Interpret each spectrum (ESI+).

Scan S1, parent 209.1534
Large, over 40%: 209.1533 [C13H21O2+ precursor]. Medium, 10 to 40%: 57.0695 [C4H9+], 91.0549 [C7H7+], 121.1002 [C9H13+], 179.1042. Small, up to 10%: 59.0476, 79.0525, 105.0670, 119.0859 [C9H11+].
Interpretation: Likely formula C13H20O2 ([M+H]+, ion C13H21O2+). It comes off at 6.6 min.

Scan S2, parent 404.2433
Large, over 40%: 107.0500 [C7H7O+], 163.0746 [C10H11O2+]. Medium, 10 to 40%: 105.0729, 133.0643 [C9H9O+], 145.0634, 147.0785, 181.0838, 237.1469 [C14H21O3+]. Small, up to 10%: 131.1092, 239.1104.
Interpretation: Ion formula C23H34NO5+; adduct and structure open. It comes off at 6.4 min.

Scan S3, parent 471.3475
Large, over 40%: 107.0863 [C8H11+], 109.1017 [C8H13+], 133.1025, 187.1475 [C14H19+], 201.1647 [C15H21+], 205.1581 [C14H21O+], 219.1753 [C15H23O+], 235.1741, 407.3327 [C29H43O+], 435.3331.
Interpretation: Ion formula C30H47O4+; adduct and structure open. Class: Prenol lipids. It comes off at 6.7 min.

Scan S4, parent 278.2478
Large, over 40%: 67.0557, 81.0707 [C6H9+], 93.0704 [C7H9+], 95.0862 [C7H11+], 261.2202 [C18H29O+]. Medium, 10 to 40%: 79.0559, 91.0558, 107.0862 [C8H11+], 109.1022 [C8H13+], 121.1020 [C9H13+].
Interpretation: Ion formula C18H32NO+; adduct and structure open. Class: Fatty Acyls. It comes off at 6.4 min.

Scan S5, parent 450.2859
Large, over 40%: 107.0494 [C7H7O+], 181.0869 [C10H13O3+]. Medium, 10 to 40%: 117.0934, 133.0664, 223.1329 [C13H19O3+]. Small, up to 10%: 75.0461, 98.9799, 147.0787, 349.1531, 391.2141 [C22H31O6+].
Interpretation: Likely formula C25H36O6 ([M+NH4]+, ion C25H40NO6+). Class: Benzene and substituted derivatives. It comes off at 6.2 min.
Candidates for C25H36O6 [M+NH4]+, with the chance of each: CC(C)OCC(O)COc1ccc(Cc2ccc(OCC(O)COC(C)C)cc2)cc1 (in silico) (20%) | something else (80%)

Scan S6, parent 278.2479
Large, over 40%: 67.0551 [C5H7+], 79.0550 [C6H7+], 81.0703 [C6H9+], 93.0699 [C7H9+], 95.0855 [C7H11+], 261.2213 [C18H29O+]. Medium, 10 to 40%: 91.0535 [C7H7+], 109.1007 [C8H13+], 121.0999 [C9H13+], 243.2103 [C18H27+].
Interpretation: Ion formula C18H32NO+; adduct and structure open. Class: Fatty Acyls. It comes off at 6.4 min.

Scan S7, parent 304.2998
Large, over 40%: 91.0553 [C7H7+], 212.2370 [C14H30N+], 304.2991 [C21H38N+ precursor]. Medium, 10 to 40%: 58.0669. Small, up to 10%: 65.0402.
Interpretation: [M]+ of C21H38N: Benzododecinium, CCCCCCCCCCCC[N+](C)(C)Cc1ccccc1, or an isomer much like it. Class: Benzene and substituted derivatives. It comes off at 6.3 min.
Candidates for C21H38N [M]+, with the chance of each: Benzododecinium, CCCCCCCCCCCC[N+](C)(C)Cc1ccccc1 (48%) | something else (52%)

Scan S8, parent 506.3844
Large, over 40%: 201.1649 [C15H21+], 205.1588 [C14H21O+], 407.3379 [C25H45NO3+•], 425.3413 [C29H45O2+], 489.3685. Medium, 10 to 40%: 177.1618, 223.1643, 435.3249 [C30H43O2+], 443.3513 [C29H47O3+], 453.3076.
Interpretation: Ion formula C30H52NO5+; adduct and structure open. It comes off at 6.2 min.

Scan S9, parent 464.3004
Large, over 40%: 107.0500 [C7H7O+], 181.0860 [C10H13O3+]. Medium, 10 to 40%: 95.0837, 107.0847 [C8H11+], 163.0672, 237.1430. Small, up to 10%: 100.1086, 131.1097, 147.0807.
Interpretation: Ion formula C26H42NO6+; adduct and structure open. It comes off at 6.7 min.

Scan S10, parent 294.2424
Large, over 40%: 67.0559, 79.0547 [C6H7+], 81.0698 [C6H9+], 91.0548 [C7H7+], 93.0704 [C7H9+], 95.0837, 105.0699 [C8H9+], 161.0962 [C11H13O+], 221.1150, 277.2143 [C18H29O2+].
Interpretation: Ion formula C18H32NO2+; adduct and structure open. It comes off at 6.6 min.

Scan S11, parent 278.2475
Large, over 40%: 67.0549 [C5H7+], 79.0545 [C6H7+], 81.0700 [C6H9+], 95.0853 [C7H11+]. Medium, 10 to 40%: 93.0700 [C7H9+], 105.0685, 107.0854 [C8H11+], 109.0983, 243.2111 [C18H27+], 261.2203 [C18H29O+].
Interpretation: Ion formula C18H32NO+; adduct and structure open. It comes off at 6.3 min.

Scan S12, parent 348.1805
Large, over 40%: 107.0480 [C7H7O+], 133.0656 [C9H9O+]. Medium, 10 to 40%: 105.0685, 163.0783, 181.0864 [C10H13O3+]. Small, up to 10%: 67.0551 [C5H7+], 97.1031, 121.0638 [C8H9O+], 125.0939, 207.1033.
Interpretation: Likely formula C19H22O5 ([M+NH4]+, ion C19H26NO5+). It comes off at 6.2 min.

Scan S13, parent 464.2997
Large, over 40%: 107.0491 [C7H7O+], 181.0858 [C10H13O3+]. Medium, 10 to 40%: 237.1495 [C14H21O3+], 405.2310, 429.2863 [C26H39NO4+•]. Small, up to 10%: 133.0665, 163.0774, 223.1356, 237.1593, 349.1734.
Interpretation: Ion formula C26H42NO6+; adduct and structure open. It comes off at 6.7 min.

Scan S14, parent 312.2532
Large, over 40%: 133.1042, 277.2160 [C18H29O2+]. Medium, 10 to 40%: 55.0183 [C3H3O+], 57.0700 [C4H9+], 73.0251, 81.0701 [C6H9+], 83.0845 [C6H11+], 93.0721, 239.1442, 295.2122.
Interpretation: Ion formula C18H34NO3+; adduct and structure open. It comes off at 6.2 min.

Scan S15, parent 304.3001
Large, over 40%: 91.0542 [C7H7+], 304.2993 [C21H38N+ precursor]. Medium, 10 to 40%: 212.2363 [C14H30N+]. Small, up to 10%: 58.0659 [C3H8N+], 65.0402, 72.0806.
Interpretation: [M]+ of C21H38N: Benzododecinium, CCCCCCCCCCCC[N+](C)(C)Cc1ccccc1, or an isomer much like it. Class: Benzene and substituted derivatives. It comes off at 6.3 min.
Candidates for C21H38N [M]+, with the chance of each: Benzododecinium, CCCCCCCCCCCC[N+](C)(C)Cc1ccccc1 (48%) | something else (52%)

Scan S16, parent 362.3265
Large, over 40%: 362.3277 [C20H44NO4+ precursor]. Medium, 10 to 40%: 270.2807 [C17H36NO+], 314.3071 [C19H40NO2+]. Small, up to 10%: 88.0763 [C4H10NO+], 132.1021 [C6H14NO2+], 166.1069 [C6H16NO4+], 173.0815, 217.1042, 314.3265, 345.1639.
Interpretation: Ion formula C20H44NO4+; adduct and structure open. Class: Organonitrogen compounds. It comes off at 6.7 min.
Candidates for C20H43NO4 [M+H]+, with the chance of each: 3-[2,3-dihydroxypropyl(tetradecyl)amino]propane-1,2-diol, CCCCCCCCCCCCCCN(CC(O)CO)CC(O)CO (23%) | something else (77%)

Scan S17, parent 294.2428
Large, over 40%: 67.0552 [C5H7+], 79.0551 [C6H7+], 91.0549 [C7H7+], 93.0698 [C7H9+], 95.0856 [C7H11+], 105.0687 [C8H9+], 107.0852 [C8H11+], 121.0999, 131.0859 [C10H11+], 221.1138.
Interpretation: Ion formula C18H32NO2+; adduct and structure open. It comes off at 6.3 min.

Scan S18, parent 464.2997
Large, over 40%: 107.0484 [C7H7O+], 147.0790, 181.0860 [C10H13O3+]. Medium, 10 to 40%: 133.0662, 165.0911 [C10H13O2+]. Small, up to 10%: 91.0572, 105.0701 [C8H9+], 131.1035, 135.0793 [C9H11O+], 405.2126.
Interpretation: Ion formula C26H42NO6+; adduct and structure open. It comes off at 6.8 min.

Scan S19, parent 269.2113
Large, over 40%: 55.0561, 67.0571, 69.0707 [C5H9+], 79.0543 [C6H7+], 81.0707 [C6H9+], 87.0449 [C4H7O2+], 91.0553 [C7H7+], 107.0835, 121.1000 [C9H13+], 135.0811 [C9H11O+].
Interpretation: Ion formula C16H29O3+; adduct and structure open. It comes off at 6.5 min.
Candidates for C16H28O3 [M+H]+, with the chance of each: COC(C)(C)CCCC(C)CC=CC(C)=CC(=O)O (38%) | something else (62%)

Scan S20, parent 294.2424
Large, over 40%: 67.0541 [C5H7+], 79.0541 [C6H7+], 81.0698 [C6H9+], 91.0540 [C7H7+], 93.0703 [C7H9+], 95.0851 [C7H11+], 105.0694 [C8H9+], 119.0849 [C9H11+], 151.1110 [C10H15O+], 277.2186.
Interpretation: Ion formula C18H32NO2+; adduct and structure open. It comes off at 6.3 min.

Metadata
Source given for the study: unidentified soil organisms
Acquired on: TripleTOF 5600
Study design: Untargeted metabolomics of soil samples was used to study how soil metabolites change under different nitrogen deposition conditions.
Material: soil
Method: positive mode, TripleTOF 5600
Data set: Nitrogen deposition soil samples
